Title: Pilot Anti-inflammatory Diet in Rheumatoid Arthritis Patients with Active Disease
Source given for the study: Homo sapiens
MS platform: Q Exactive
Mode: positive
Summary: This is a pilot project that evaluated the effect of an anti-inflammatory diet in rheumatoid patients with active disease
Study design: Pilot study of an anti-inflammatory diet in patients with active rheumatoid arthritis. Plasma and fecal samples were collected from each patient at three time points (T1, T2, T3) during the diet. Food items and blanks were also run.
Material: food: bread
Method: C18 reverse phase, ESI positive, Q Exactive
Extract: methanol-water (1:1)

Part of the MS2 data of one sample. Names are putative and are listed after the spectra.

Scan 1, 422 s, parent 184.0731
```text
{60.082, 104} "C3H10N+"
{86.097, 492} "C5H12N+ loss of H3PO4"
{98.985, 22} "H4O4P+ loss of C5H11N"
{104.107, 19}
{115.964, 32}
{118.968, 36}
{119.968, 34}
{125.000, 318} "C2H6O4P+ loss of C3H9N"
{141.984, 20}
{184.074, 1000} "C5H15NO4P+ (precursor)"
```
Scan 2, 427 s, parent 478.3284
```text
{71.074, 77}
{86.097, 596} "C5H12N+"
{118.946, 65}
{125.000, 122} "C2H6O4P+"
{163.016, 180} "C5H8O4P+"
{184.072, 92}
{192.818, 68}
{419.253, 122}
{478.330, 1000} "C24H49NO6P+ (precursor)"
```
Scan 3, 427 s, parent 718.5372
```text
{57.071, 259} "C4H9+"
{67.055, 169} "C5H7+"
{69.071, 233} "C5H9+"
{71.086, 266} "C5H11+"
{81.071, 278} "C6H9+"
{83.086, 255} "C6H11+"
{95.086, 415} "C7H11+"
{97.102, 178} "C7H13+"
{109.102, 249} "C8H13+"
{577.519, 1000} "C37H69O4+"
```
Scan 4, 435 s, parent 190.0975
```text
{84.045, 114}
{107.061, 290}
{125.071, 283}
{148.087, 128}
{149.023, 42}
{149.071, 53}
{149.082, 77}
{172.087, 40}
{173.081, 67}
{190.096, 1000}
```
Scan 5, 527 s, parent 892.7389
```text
{67.055, 725} "C5H7+"
{79.055, 471} "C6H7+"
{81.070, 1000} "C6H9+"
{93.070, 692} "C7H9+"
{95.086, 691} "C7H11+"
{107.086, 411} "C8H11+"
{109.102, 436} "C8H13+"
{121.101, 444} "C9H13+"
{135.117, 311} "C10H15+"
{597.488, 541} "C39H65O4+"
```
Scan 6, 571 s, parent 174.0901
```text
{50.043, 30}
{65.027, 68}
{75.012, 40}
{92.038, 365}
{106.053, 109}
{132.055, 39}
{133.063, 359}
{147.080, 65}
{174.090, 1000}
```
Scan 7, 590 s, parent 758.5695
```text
{86.097, 178} "C5H12N+"
{184.073, 1000} "C5H15NO4P+"
{231.144, 52}
{309.175, 55}
{555.247, 54}
```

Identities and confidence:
1 (184.0731): Composition C5H15NO4P+; not identified further.
2 (478.3284): Composition C24H49NO6P+; not identified further.
3 (718.5372): Lipid: PE 34:1 (C39H76NO8P, [M+H]+).
4 (190.0975): No annotation.
5 (892.7389): [M+NH4]+ of TG 54:8, C57H94O6 (rule-based lipid annotation).
6 (174.0901): Not annotated.
7 (758.5695): PC 34:2, C42H80NO8P, [M+H]+; phosphatidylcholine by its class-specific fragments. Only the total of carbons and double bonds is known.
